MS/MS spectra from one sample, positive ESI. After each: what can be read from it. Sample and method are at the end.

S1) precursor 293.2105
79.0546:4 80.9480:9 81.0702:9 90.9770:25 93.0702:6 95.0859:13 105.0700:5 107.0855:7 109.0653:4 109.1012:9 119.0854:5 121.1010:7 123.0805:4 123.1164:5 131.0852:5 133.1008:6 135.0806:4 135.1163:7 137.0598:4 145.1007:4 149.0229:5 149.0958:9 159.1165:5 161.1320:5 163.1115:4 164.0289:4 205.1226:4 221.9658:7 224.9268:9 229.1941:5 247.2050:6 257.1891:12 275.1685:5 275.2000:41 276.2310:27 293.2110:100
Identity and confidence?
Ion formula C18H29O3+; adduct and structure open. Retention time: 1.3 min. Energy setting: 25.
Peak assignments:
  293.2110: C18H29O3+ precursor
  275.2000: C18H27O2+ (loss of H2O)
  257.1891: C18H25O+ (loss of 2 H2O)
  247.2050: C17H27O+ (loss of CH2O2)
  205.1226: C13H17O2+ (loss of C5H12O)
  163.1115: C11H15O+
  161.1320: C12H17+
  159.1165: C12H15+
  149.0958: C10H13O+
  145.1007: C11H13+
  137.0598: C8H9O2+
  135.1163: C10H15+
  135.0806: C9H11O+
  133.1008: C10H13+
  131.0852: C10H11+
  123.1164: C9H15+
  123.0805: C8H11O+
  121.1010: C9H13+
  119.0854: C9H11+
  109.1012: C8H13+
  109.0653: C7H9O+
  107.0855: C8H11+
  105.0700: C8H9+
  95.0859: C7H11+
  93.0702: C7H9+
  81.0702: C6H9+
  79.0546: C6H7+

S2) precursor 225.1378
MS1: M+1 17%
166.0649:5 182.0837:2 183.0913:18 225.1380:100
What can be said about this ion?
Ion C15H17N2+, likely [M+H]+ of C15H16N2; structure open. Retention time: 1.1 min. Energy setting: 25.
Peak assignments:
  225.1380: C15H17N2+ precursor
  183.0913: C12H11N2+ (loss of C3H6)
  166.0649: C12H8N+ (loss of C3H9N)

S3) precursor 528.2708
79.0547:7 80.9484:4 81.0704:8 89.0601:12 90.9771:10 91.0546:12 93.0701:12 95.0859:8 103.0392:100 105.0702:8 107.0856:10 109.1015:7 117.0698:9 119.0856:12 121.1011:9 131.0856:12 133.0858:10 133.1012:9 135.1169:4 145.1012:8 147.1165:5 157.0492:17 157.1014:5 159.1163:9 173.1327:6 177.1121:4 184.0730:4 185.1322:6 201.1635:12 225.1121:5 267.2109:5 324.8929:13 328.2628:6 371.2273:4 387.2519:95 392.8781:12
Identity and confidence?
Ion formula C26H43NO8P+; adduct and structure open. Retention time: 1.3 min. Energy setting: 25.
Peak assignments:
  328.2628: C22H34NO+
  267.2109: C20H27+
  225.1121: C12H17O4+
  201.1635: C15H21+
  185.1322: C14H17+
  184.0730: C5H15NO4P+
  177.1121: C8H17O4+
  173.1327: C13H17+
  159.1163: C12H15+
  157.1014: C12H13+
  157.0492: C7H9O4+
  147.1165: C11H15+
  145.1012: C11H13+
  135.1169: C10H15+
  133.1012: C10H13+
  133.0858: C6H13O3+
  131.0856: C10H11+
  121.1011: C9H13+
  119.0856: C9H11+
  117.0698: C9H9+
  109.1015: C8H13+
  107.0856: C8H11+
  105.0702: C8H9+
  103.0392: C4H7O3+
  95.0859: C7H11+
  93.0701: C7H9+
  91.0546: C7H7+
  89.0601: C4H9O2+
  81.0704: C6H9+
  79.0547: C6H7+

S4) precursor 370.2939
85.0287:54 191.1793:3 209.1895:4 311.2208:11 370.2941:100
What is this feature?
acylcarnitine; CAR 14:1; C21H39NO4; [M+H]+. The chain is known only by its carbons and double bonds. Retention time: 1.2 min. Energy setting: 25.
Peak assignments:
  370.2941: C21H40NO4+ precursor
  209.1895: C14H25O+
  191.1793: C14H23+
  85.0287: C4H5O2+

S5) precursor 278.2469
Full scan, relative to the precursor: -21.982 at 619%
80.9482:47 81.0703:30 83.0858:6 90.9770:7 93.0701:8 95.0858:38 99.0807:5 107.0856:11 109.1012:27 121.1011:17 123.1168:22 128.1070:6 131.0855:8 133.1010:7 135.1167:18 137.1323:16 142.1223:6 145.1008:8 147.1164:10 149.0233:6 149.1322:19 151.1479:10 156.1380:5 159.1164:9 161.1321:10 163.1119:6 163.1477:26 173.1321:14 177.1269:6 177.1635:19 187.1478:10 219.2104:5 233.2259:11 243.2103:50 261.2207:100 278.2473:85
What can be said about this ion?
Ion formula C18H32NO+; adduct and structure open. Retention time: 1.2 min. Energy setting: 25.
Peak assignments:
  278.2473: C18H32NO+ precursor
  261.2207: C18H29O+ (loss of NH3)
  243.2103: C18H27+ (loss of H2O + NH3)
  233.2259: C17H29+ (loss of CH3NO)
  219.2104: C16H27+ (loss of C2H5NO)
  177.1635: C13H21+
  177.1269: C12H17O+
  163.1477: C12H19+
  163.1119: C11H15O+
  161.1321: C12H17+
  156.1380: C9H18NO+
  151.1479: C11H19+
  149.1322: C11H17+
  147.1164: C11H15+
  145.1008: C11H13+
  142.1223: C8H16NO+
  137.1323: C10H17+
  135.1167: C10H15+
  133.1010: C10H13+
  131.0855: C10H11+
  128.1070: C7H14NO+
  123.1168: C9H15+
  121.1011: C9H13+
  109.1012: C8H13+
  107.0856: C8H11+
  99.0807: C6H11O+
  95.0858: C7H11+
  93.0701: C7H9+
  83.0858: C6H11+
  81.0703: C6H9+

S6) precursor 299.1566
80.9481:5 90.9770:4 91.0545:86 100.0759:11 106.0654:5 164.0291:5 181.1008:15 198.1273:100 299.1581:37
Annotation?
Ion formula C18H23N2S+; adduct and structure open. Retention time: 1.2 min. Energy setting: 25.
Peak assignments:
  299.1581: C18H23N2S+ precursor
  198.1273: C14H16N+
  181.1008: C14H13+
  106.0654: C7H8N+
  91.0545: C7H7+

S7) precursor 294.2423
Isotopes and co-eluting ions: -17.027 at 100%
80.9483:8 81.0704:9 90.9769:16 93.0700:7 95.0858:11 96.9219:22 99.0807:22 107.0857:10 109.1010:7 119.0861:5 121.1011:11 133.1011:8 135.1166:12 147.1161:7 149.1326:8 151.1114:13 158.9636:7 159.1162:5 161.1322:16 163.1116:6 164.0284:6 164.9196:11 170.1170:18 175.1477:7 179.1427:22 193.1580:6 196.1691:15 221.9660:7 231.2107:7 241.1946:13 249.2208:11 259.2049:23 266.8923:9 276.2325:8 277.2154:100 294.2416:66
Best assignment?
Ion formula C18H32NO2+; adduct and structure open. Retention time: 1.2 min. Energy setting: 25.
Peak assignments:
  294.2416: C18H32NO2+ precursor
  277.2154: C18H29O2+ (loss of NH3)
  276.2325: C18H30NO+ (loss of H2O)
  259.2049: C18H27O+ (loss of H2O + NH3)
  249.2208: C17H29O+ (loss of CH3NO)
  241.1946: C18H25+ (loss of 2 H2O + NH3)
  231.2107: C17H27+ (loss of CH5NO2)
  196.1691: C12H22NO+ (loss of C6H10O)
  193.1580: C13H21O+
  179.1427: C12H19O+
  175.1477: C13H19+
  170.1170: C9H16NO2+
  163.1116: C11H15O+
  161.1322: C12H17+
  159.1162: C12H15+
  151.1114: C10H15O+
  149.1326: C11H17+
  147.1161: C11H15+
  135.1166: C10H15+
  133.1011: C10H13+
  121.1011: C9H13+
  119.0861: C9H11+
  109.1010: C8H13+
  107.0857: C8H11+
  99.0807: C6H11O+
  95.0858: C7H11+
  93.0700: C7H9+
  81.0704: C6H9+

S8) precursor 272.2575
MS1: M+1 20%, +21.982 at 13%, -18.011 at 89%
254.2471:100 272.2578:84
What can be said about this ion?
Ion formula C16H34NO2+; adduct and structure open. Possibly formed in the source. Retention time: 1.2 min. Energy setting: 25.
Peak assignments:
  272.2578: C16H34NO2+ precursor
  254.2471: C16H32NO+ (loss of H2O)

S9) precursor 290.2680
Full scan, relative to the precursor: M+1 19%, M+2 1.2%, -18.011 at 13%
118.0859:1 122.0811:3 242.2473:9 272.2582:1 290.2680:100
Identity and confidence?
Ion formula C16H36NO3+; adduct and structure open. Retention time: 1.2 min. Energy setting: 25.
Peak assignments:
  290.2680: C16H36NO3+ precursor
  272.2582: C16H34NO2+ (loss of H2O)
  242.2473: C15H32NO+ (loss of CH4O2)
  122.0811: C4H12NO3+
  118.0859: C5H12NO2+

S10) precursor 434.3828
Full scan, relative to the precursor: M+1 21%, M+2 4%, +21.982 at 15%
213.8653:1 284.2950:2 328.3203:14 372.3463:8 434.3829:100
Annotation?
Ion C24H52NO5+, likely [M+H]+ of C24H51NO5; structure open. Retention time: 1.3 min. Energy setting: 25.
Candidates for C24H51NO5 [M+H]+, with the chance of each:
  CCCCCCCCCCCCCCN(CCOCCO)CCOCCOCCO (in silico) 0.21
  other 0.79
Peak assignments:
  434.3829: C24H52NO5+ precursor
  372.3463: C22H46NO3+ (loss of C2H6O2)
  328.3203: C20H42NO2+
  284.2950: C18H38NO+

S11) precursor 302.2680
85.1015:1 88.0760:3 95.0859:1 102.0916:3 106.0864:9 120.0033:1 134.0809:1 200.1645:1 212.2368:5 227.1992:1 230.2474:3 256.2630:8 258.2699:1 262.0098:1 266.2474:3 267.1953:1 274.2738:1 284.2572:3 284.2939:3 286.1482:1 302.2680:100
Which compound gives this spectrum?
Ion C17H36NO3+, likely [M+H]+ of C17H35NO3; structure open. Retention time: 1.2 min. Energy setting: 25.
Peak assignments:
  302.2680: C17H36NO3+ precursor
  274.2738: C16H36NO2+ (loss of CO)
  266.2474: C17H32NO+ (loss of 2 H2O)
  256.2630: C16H34NO+ (loss of CH2O2)
  230.2474: C14H32NO+ (loss of C3H4O2)
  212.2368: C14H30N+ (loss of C3H6O3)
  200.1645: C11H22NO2+
  134.0809: C5H12NO3+
  106.0864: C4H12NO2+
  102.0916: C5H12NO+
  95.0859: C7H11+
  88.0760: C4H10NO+
  85.1015: C6H13+

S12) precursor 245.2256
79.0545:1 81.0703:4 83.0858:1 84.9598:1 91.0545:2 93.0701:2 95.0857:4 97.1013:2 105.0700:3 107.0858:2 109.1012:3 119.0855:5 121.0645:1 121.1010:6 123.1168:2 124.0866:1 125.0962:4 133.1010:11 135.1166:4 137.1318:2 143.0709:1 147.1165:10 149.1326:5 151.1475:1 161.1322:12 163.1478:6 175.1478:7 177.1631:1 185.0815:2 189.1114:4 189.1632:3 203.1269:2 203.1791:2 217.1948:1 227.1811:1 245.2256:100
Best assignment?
Ion formula C18H29+; adduct and structure open. Retention time: 1.3 min. Energy setting: 25.
Peak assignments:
  245.2256: C18H29+ precursor
  217.1948: C16H25+ (loss of C2H4)
  203.1791: C15H23+ (loss of C3H6)
  189.1632: C14H21+ (loss of C4H8)
  177.1631: C13H21+ (loss of C5H8)
  175.1478: C13H19+ (loss of C5H10)
  163.1478: C12H19+ (loss of C6H10)
  161.1322: C12H17+ (loss of C6H12)
  151.1475: C11H19+ (loss of C7H10)
  149.1326: C11H17+ (loss of C7H12)
  147.1165: C11H15+ (loss of C7H14)
  137.1318: C10H17+
  135.1166: C10H15+
  133.1010: C10H13+
  123.1168: C9H15+
  121.1010: C9H13+
  119.0855: C9H11+
  109.1012: C8H13+
  107.0858: C8H11+
  105.0700: C8H9+
  97.1013: C7H13+
  95.0857: C7H11+
  93.0701: C7H9+
  91.0545: C7H7+
  83.0858: C6H11+
  81.0703: C6H9+
  79.0545: C6H7+

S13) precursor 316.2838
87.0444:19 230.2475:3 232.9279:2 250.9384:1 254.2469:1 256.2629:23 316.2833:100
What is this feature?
Ion formula C18H38NO3+; adduct and structure open. Retention time: 1.2 min. Energy setting: 25.
Peak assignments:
  316.2833: C18H38NO3+ precursor
  256.2629: C16H34NO+ (loss of C2H4O2)
  230.2475: C14H32NO+ (loss of C4H6O2)
  87.0444: C4H7O2+

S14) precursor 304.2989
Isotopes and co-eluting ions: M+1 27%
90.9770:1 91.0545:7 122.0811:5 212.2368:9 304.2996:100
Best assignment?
Ion formula C21H38N+; adduct and structure open. Class: Benzene and substituted derivatives. Retention time: 1.2 min. Energy setting: 25.
Peak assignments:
  304.2996: C21H38N+ precursor
  212.2368: C14H30N+ (loss of C7H8)
  91.0545: C7H7+

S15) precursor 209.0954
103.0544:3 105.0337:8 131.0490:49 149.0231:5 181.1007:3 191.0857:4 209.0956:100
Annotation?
[M+H]+ of C15H12O: Chalcone, O=C(C=Cc1ccccc1)c1ccccc1. Retention time: 1.2 min. Energy setting: 25.
Candidates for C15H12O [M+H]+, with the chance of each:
  Chalcone, O=C(C=Cc1ccccc1)c1ccccc1 0.98
  other 0.02
Peak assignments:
  209.0956: C15H13O+ precursor
  191.0857: C15H11+ (loss of H2O)
  181.1007: C14H13+ (loss of CO)
  131.0490: C9H7O+ (loss of C6H6)
  105.0337: C7H5O+ benzoyl
  103.0544: C8H7+

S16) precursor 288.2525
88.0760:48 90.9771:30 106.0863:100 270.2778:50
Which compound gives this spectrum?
Ion formula C16H34NO3+; adduct and structure open. Retention time: 1.2 min. Energy setting: 25.
Candidates, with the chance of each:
  Lauryl diethanolamide, CCCCCCCCCCCC(=O)N(CCO)CCO as [M+H]+ 0.30
  CCCCCCCCCCCC(=O)OCC=CCO as [M+NH4]+ (in silico) 0.06
  oxolan-3-yl dodecanoate, CCCCCCCCCCCC(=O)OC1CCOC1 as [M+NH4]+ 0.03
  other 0.61
Peak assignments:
  106.0863: C4H12NO2+
  88.0760: C4H10NO+

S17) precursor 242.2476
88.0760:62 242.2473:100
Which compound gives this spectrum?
Ion formula C15H32NO+; adduct and structure open. Possibly formed in the source. Retention time: 1.2 min. Energy setting: 25.
Peak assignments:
  242.2473: C15H32NO+ precursor
  88.0760: C4H10NO+

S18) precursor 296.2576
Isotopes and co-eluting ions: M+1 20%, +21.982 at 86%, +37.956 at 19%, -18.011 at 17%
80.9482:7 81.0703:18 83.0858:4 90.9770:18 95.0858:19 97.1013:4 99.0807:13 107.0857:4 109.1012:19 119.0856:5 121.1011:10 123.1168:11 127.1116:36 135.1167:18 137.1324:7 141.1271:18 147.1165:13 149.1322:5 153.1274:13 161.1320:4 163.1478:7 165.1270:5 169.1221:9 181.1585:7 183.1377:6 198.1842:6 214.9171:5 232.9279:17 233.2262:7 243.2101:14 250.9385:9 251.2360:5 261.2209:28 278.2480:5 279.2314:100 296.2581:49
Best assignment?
Ion formula C18H34NO2+; adduct and structure open. Retention time: 1.3 min. Energy setting: 25.
Peak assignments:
  296.2581: C18H34NO2+ precursor
  279.2314: C18H31O2+ (loss of NH3)
  278.2480: C18H32NO+ (loss of H2O)
  261.2209: C18H29O+ (loss of H2O + NH3)
  243.2101: C18H27+ (loss of 2 H2O + NH3)
  233.2262: C17H29+ (loss of CH5NO2)
  183.1377: C11H19O2+
  181.1585: C12H21O+
  169.1221: C10H17O2+
  165.1270: C11H17O+
  163.1478: C12H19+
  161.1320: C12H17+
  153.1274: C10H17O+
  149.1322: C11H17+
  147.1165: C11H15+
  141.1271: C9H17O+
  137.1324: C10H17+
  135.1167: C10H15+
  127.1116: C8H15O+
  123.1168: C9H15+
  121.1011: C9H13+
  119.0856: C9H11+
  109.1012: C8H13+
  107.0857: C8H11+
  99.0807: C6H11O+
  97.1013: C7H13+
  95.0858: C7H11+
  83.0858: C6H11+
  81.0703: C6H9+

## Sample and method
Species: Homo sapiens
Mass spectrometer: ABI Sciex 6600 TripleTOF
Sample metadata: genotype: circLARP2 knockout; material: Cultured cells; strain: PLC/PRF/5 (PLC) hepatocellular carcinoma cell line; chromatography: HILIC; ACQUITY UPLC BEH Amide (100 x 2.1mm,1.7um)
Project: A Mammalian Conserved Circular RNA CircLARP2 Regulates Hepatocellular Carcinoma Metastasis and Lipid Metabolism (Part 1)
